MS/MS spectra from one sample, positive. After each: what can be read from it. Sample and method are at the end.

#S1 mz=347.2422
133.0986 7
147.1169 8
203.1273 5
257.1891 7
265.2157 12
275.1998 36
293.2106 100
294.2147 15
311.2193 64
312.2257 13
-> Likely formula C18H34O6 ([M+H]+, ion C18H35O6+). Confidence 0.97. Eluted at 4.4 min.
Assigned peaks: 147.1169 C11H15+; 203.1273 C10H19O4+; 257.1891 C18H25O+; 265.2157 C17H29O2+; 275.1998 C18H27O2+; 293.2106 C18H29O3+; 311.2193 C18H31O4+
Chance of each structure for C18H34O6 [M+H]+: Phloionic acid, O=C(O)CCCCCCCC(O)C(O)CCCCCCCC(=O)O 0.46; 13-(2,3-dihydroxycyclopentyl)-6,7-dihydroxytridecanoic acid, O=C(O)CCCCC(O)C(O)CCCCCCC1CCC(O)C1O 0.03; not listed 0.51

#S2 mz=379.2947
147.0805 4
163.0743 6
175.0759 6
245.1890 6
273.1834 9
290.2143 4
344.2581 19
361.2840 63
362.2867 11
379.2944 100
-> Likely formula C22H38N2O3 ([M+H]+, ion C22H39N2O3+). Confidence 0.79. Eluted at 4.7 min.
Assigned peaks: 147.0805 C10H11O+; 163.0743 C10H11O2+; 245.1890 C17H25O+; 344.2581 C22H34NO2+; 361.2840 C22H37N2O2+; 379.2944 C22H39N2O3+ (precursor)

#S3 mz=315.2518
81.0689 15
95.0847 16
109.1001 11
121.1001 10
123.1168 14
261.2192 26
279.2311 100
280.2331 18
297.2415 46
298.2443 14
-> Composition C18H35O4+; not identified further. Confidence 1.00. Eluted at 5.8 min.
Assigned peaks: 81.0689 C6H9+; 95.0847 C7H11+; 109.1001 C8H13+; 121.1001 C9H13+; 123.1168 C9H15+; 261.2192 C18H29O+; 279.2311 C18H31O2+; 297.2415 C18H33O3+

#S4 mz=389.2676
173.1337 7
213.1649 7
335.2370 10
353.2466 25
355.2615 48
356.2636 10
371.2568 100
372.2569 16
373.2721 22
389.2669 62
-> Composition C24H37O4+; not identified further. Confidence 1.00. Eluted at 4.4 min.
Assigned peaks: 335.2370 C24H31O+; 353.2466 C24H33O2+; 371.2568 C24H35O3+; 389.2669 C24H37O4+ (precursor)

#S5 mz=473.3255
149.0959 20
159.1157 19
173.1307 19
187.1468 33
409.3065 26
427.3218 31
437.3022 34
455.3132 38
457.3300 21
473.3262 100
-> Composition C29H45O5+; not identified further. Confidence 1.00. Eluted at 5.2 min.
Assigned peaks: 149.0959 C10H13O+; 159.1157 C12H15+; 173.1307 C13H17+; 187.1468 C14H19+; 409.3065 C28H41O2+; 437.3022 C29H41O3+; 455.3132 C29H43O4+; 473.3262 C29H45O5+ (precursor)

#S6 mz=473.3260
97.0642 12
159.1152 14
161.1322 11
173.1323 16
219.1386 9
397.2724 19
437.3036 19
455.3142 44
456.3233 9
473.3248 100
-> Composition C29H45O5+; not identified further. Confidence 1.00. Eluted at 5.1 min.
Assigned peaks: 97.0642 C6H9O+; 159.1152 C12H15+; 161.1322 C12H17+; 173.1323 C13H17+; 397.2724 C26H37O3+; 437.3036 C29H41O3+; 455.3142 C29H43O4+; 456.3233 C29H44O4+•; 473.3248 C29H45O5+ (precursor)

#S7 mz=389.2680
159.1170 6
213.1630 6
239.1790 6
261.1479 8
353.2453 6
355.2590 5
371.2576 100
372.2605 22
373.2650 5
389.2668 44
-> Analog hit: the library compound | CC(CCCC(=O)O)C1CCC2C3C(O)CC4CC(O)CCC4(C)C3CC(O)C12C | [M+H-2H2O]+ | delta +1.9793 | +O -CH2. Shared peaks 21, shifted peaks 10. That gives C24H37O4+. The scaffold is a hypothesis. Eluted at 4.3 min.
Assigned peaks: 159.1170 C12H15+; 213.1630 C16H21+; 239.1790 C18H23+; 261.1479 C16H21O3+; 353.2453 C24H33O2+; 371.2576 C24H35O3+; 389.2668 C24H37O4+ (precursor)

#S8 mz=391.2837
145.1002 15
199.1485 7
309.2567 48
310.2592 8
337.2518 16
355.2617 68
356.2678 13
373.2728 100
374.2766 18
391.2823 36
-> Formula C24H38O4, ion [M+H]+. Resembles 12-Ketolithocholic acid (C1(=O)CC2C(CCC3CC(O)CCC32C)C2CCC(C(C)CCC(=O)O)C12C) but not peak for peak; possibly an isomer. Eluted at 5.9 min.
Assigned peaks: 145.1002 C11H13+; 309.2567 C23H33+; 337.2518 C24H33O+; 355.2617 C24H35O2+; 373.2728 C24H37O3+; 391.2823 C24H39O4+ (precursor)

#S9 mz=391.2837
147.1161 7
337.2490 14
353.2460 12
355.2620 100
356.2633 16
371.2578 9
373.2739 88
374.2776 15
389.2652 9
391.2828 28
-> Composition C24H39O4+; not identified further. Confidence 1.00. Eluted at 4.5 min.
Assigned peaks: 147.1161 C11H15+; 337.2490 C24H33O+; 355.2620 C24H35O2+; 373.2739 C24H37O3+; 391.2828 C24H39O4+ (precursor)

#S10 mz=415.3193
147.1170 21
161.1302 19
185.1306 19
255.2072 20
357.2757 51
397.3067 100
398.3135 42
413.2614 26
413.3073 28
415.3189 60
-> Composition C27H43O3+; not identified further. Confidence 1.00. Eluted at 5.6 min.
Assigned peaks: 147.1170 C11H15+; 185.1306 C14H17+; 357.2757 C24H37O2+; 397.3067 C27H41O2+; 398.3135 C27H42O2+•; 415.3189 C27H43O3+ (precursor)

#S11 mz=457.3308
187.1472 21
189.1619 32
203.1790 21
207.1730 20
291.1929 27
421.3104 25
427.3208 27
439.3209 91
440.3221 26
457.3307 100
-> Composition C29H45O4+; not identified further. Confidence 1.00. Eluted at 5.4 min.
Assigned peaks: 187.1472 C14H19+; 189.1619 C14H21+; 203.1790 C15H23+; 207.1730 C14H23O+; 291.1929 C18H27O3+; 421.3104 C29H41O2+; 427.3208 C28H43O3+; 439.3209 C29H43O3+; 457.3307 C29H45O4+ (precursor)

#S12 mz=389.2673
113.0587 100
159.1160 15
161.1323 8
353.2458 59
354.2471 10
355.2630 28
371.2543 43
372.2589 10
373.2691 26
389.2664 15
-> Composition C24H37O4+; not identified further. Likely class: Steroids and steroid derivatives. Confidence 1.00. Eluted at 5.1 min.
Assigned peaks: 113.0587 C6H9O2+; 159.1160 C12H15+; 161.1323 C12H17+; 353.2458 C24H33O2+; 371.2543 C24H35O3+; 389.2664 C24H37O4+ (precursor)

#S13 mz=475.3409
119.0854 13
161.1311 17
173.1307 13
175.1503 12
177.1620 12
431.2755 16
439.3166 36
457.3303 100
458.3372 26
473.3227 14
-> Composition C29H47O5+; not identified further. Confidence 0.99. Eluted at 5.0 min.
Assigned peaks: 119.0854 C9H11+; 161.1311 C12H17+; 173.1307 C13H17+; 177.1620 C13H21+; 431.2755 C26H39O5+; 439.3166 C29H43O3+; 457.3303 C29H45O4+; 458.3372 C29H46O4+•

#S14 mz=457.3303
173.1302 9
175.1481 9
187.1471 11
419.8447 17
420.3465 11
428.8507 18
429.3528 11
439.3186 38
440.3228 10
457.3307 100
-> Composition C29H45O4+; not identified further. Confidence 1.00. Eluted at 5.4 min.
Assigned peaks: 175.1481 C13H19+; 187.1471 C14H19+; 439.3186 C29H43O3+; 457.3307 C29H45O4+ (precursor)

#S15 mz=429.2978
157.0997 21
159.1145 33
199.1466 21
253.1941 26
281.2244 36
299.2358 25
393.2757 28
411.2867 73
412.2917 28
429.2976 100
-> Composition C27H41O4+; not identified further. Confidence 0.98. Eluted at 5.2 min.
Assigned peaks: 157.0997 C12H13+; 199.1466 C15H19+; 253.1941 C19H25+; 281.2244 C21H29+; 299.2358 C21H31O+; 393.2757 C27H37O2+; 411.2867 C27H39O3+; 429.2976 C27H41O4+ (precursor)
Chance of each structure for C27H40O4 [M+H]+: C=C1CCC(O)CC1=CC=C1CCCC2(C)C1CCC2C(C)CC1CC(C)(O)C(=O)O1 0.06; Schidigeragenin B, C=C1CCC2(OC1)OC1CC3C4CCC5CC(O)CCC5(C)C4CC(=O)C3(C)C1C2C 0.05; not listed 0.89

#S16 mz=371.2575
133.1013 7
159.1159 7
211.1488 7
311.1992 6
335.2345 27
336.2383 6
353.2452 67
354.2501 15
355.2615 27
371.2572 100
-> Composition C24H35O3+; not identified further. Likely class: Steroids and steroid derivatives. Possibly formed in the source. Confidence 1.00. Eluted at 4.9 min.
Assigned peaks: 133.1013 C10H13+; 159.1159 C12H15+; 311.1992 C21H27O2+; 335.2345 C24H31O+; 353.2452 C24H33O2+; 371.2572 C24H35O3+ (precursor)

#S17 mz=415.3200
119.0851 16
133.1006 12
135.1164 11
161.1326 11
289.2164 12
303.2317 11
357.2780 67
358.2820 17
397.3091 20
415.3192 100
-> Composition C27H43O3+; not identified further. Confidence 1.00. Eluted at 5.8 min.
Assigned peaks: 119.0851 C9H11+; 133.1006 C10H13+; 135.1164 C10H15+; 161.1326 C12H17+; 289.2164 C19H29O2+; 303.2317 C20H31O2+; 357.2780 C24H37O2+; 397.3091 C27H41O2+; 415.3192 C27H43O3+ (precursor)

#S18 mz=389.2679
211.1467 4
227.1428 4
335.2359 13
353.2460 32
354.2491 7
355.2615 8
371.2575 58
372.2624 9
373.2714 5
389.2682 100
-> Composition C24H37O4+; not identified further. Confidence 1.00. Eluted at 4.4 min.
Assigned peaks: 211.1467 C16H19+; 227.1428 C16H19O+; 335.2359 C24H31O+; 353.2460 C24H33O2+; 371.2575 C24H35O3+; 389.2682 C24H37O4+ (precursor)

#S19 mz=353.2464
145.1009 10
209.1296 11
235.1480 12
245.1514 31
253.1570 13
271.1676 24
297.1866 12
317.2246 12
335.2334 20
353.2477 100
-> Composition C24H33O2+; not identified further. Possibly formed in the source. Confidence 1.00. Eluted at 4.9 min.
Assigned peaks: 145.1009 C11H13+; 235.1480 C18H19+; 245.1514 C16H21O2+; 253.1570 C18H21O+; 271.1676 C18H23O2+; 317.2246 C24H29+; 335.2334 C24H31O+; 353.2477 C24H33O2+ (precursor)

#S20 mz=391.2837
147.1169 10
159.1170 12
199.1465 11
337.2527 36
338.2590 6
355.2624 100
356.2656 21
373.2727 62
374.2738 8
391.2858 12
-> C24H38O4, [M+H]+: 3a,7k-chenodeoxy-cholic-acid or an isomer (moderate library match). CC(CCC(=O)O)C1CCC2C3C(=O)CC4CC(O)CCC4(C)C3CCC12C. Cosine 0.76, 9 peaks. Eluted at 5.8 min.
Assigned peaks: 159.1170 C12H15+; 199.1465 C15H19+; 337.2527 C24H33O+; 355.2624 C24H35O2+; 373.2727 C24H37O3+; 391.2858 C24H39O4+ (precursor)

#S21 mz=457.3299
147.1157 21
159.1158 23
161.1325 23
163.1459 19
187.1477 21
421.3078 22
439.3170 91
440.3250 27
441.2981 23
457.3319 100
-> Composition C29H45O4+; not identified further. Confidence 0.96. Eluted at 5.2 min.
Assigned peaks: 147.1157 C11H15+; 159.1158 C12H15+; 161.1325 C12H17+; 187.1477 C14H19+; 421.3078 C29H41O2+; 439.3170 C29H43O3+; 440.3250 C29H44O3+•; 441.2981 C28H41O4+; 457.3319 C29H45O4+ (precursor)

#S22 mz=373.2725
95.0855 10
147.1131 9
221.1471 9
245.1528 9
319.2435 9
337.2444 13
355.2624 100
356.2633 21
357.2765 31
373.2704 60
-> Composition C24H37O3+; not identified further. Confidence 1.00. Eluted at 5.4 min.
Assigned peaks: 95.0855 C7H11+; 245.1528 C16H21O2+; 355.2624 C24H35O2+; 373.2704 C24H37O3+ (precursor)

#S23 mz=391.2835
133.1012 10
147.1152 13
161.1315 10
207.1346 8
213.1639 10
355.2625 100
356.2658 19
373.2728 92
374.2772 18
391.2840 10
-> Composition C24H39O4+; not identified further. Confidence 1.00. Eluted at 5.3 min.
Assigned peaks: 133.1012 C10H13+; 147.1152 C11H15+; 161.1315 C12H17+; 213.1639 C16H21+; 355.2625 C24H35O2+; 373.2728 C24H37O3+; 391.2840 C24H39O4+ (precursor)

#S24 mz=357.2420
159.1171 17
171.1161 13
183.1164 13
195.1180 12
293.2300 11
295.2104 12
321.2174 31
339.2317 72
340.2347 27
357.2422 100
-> Composition C23H33O3+; not identified further. Confidence 0.99. Eluted at 4.3 min.
Assigned peaks: 171.1161 C13H15+; 183.1164 C14H15+; 321.2174 C23H29O+; 339.2317 C23H31O2+; 357.2422 C23H33O3+ (precursor)

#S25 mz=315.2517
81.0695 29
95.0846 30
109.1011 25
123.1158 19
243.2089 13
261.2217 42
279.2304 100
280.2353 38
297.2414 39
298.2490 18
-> Composition C18H35O4+; not identified further. Confidence 1.00. Eluted at 5.8 min.
Assigned peaks: 81.0695 C6H9+; 95.0846 C7H11+; 109.1011 C8H13+; 123.1158 C9H15+; 243.2089 C18H27+; 279.2304 C18H31O2+; 297.2414 C18H33O3+

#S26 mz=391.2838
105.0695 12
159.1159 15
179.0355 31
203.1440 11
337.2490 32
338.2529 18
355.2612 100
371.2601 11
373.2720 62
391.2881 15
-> Composition C24H39O4+; not identified further. Confidence 1.00. Eluted at 5.9 min.
Assigned peaks: 105.0695 C8H9+; 159.1159 C12H15+; 337.2490 C24H33O+; 355.2612 C24H35O2+; 373.2720 C24H37O3+

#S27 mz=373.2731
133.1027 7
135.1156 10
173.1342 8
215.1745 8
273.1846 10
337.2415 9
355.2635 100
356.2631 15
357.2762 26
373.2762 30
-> Composition C24H37O3+; not identified further. Confidence 0.99. Eluted at 5.4 min.
Assigned peaks: 135.1156 C10H15+; 273.1846 C18H25O2+; 355.2635 C24H35O2+

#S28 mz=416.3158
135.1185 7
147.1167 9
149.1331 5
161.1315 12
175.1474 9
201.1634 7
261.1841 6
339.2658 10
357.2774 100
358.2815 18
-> Composition C26H42NO3+; not identified further. Likely class: Steroids and steroid derivatives. Confidence 0.96. Eluted at 5.5 min.
Assigned peaks: 147.1167 C11H15+; 161.1315 C12H17+; 175.1474 C13H19+; 201.1634 C15H21+; 261.1841 C17H25O2+; 339.2658 C24H35O+; 357.2774 C24H37O2+

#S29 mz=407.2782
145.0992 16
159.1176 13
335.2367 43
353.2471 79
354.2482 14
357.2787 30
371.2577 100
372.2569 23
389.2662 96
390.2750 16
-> Likely formula C24H38O5 ([M+H]+, ion C24H39O5+). Confidence 0.92. Eluted at 5.7 min.
Assigned peaks: 335.2367 C24H31O+; 353.2471 C24H33O2+; 371.2577 C24H35O3+; 389.2662 C24H37O4+; 390.2750 C24H38O4+•

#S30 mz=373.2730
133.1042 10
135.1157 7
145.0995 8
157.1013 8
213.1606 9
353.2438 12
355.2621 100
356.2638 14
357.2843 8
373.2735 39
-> Composition C24H37O3+; not identified further. Confidence 0.99. Eluted at 5.4 min.
Assigned peaks: 135.1157 C10H15+; 145.0995 C11H13+; 157.1013 C12H13+; 355.2621 C24H35O2+; 373.2735 C24H37O3+ (precursor)

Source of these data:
Source: Mus musculus
Instrument: Bruker impact HD (Q-TOF)
Preparation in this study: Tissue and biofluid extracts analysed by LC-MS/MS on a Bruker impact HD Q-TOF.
Time: embryonic day 17.5
Material: feces
Treatment: poly(I:C) (maternal immune stimulation)
Dataset: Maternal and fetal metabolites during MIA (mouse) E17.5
Tags: Microbiome, pregnancy, fetomaternal
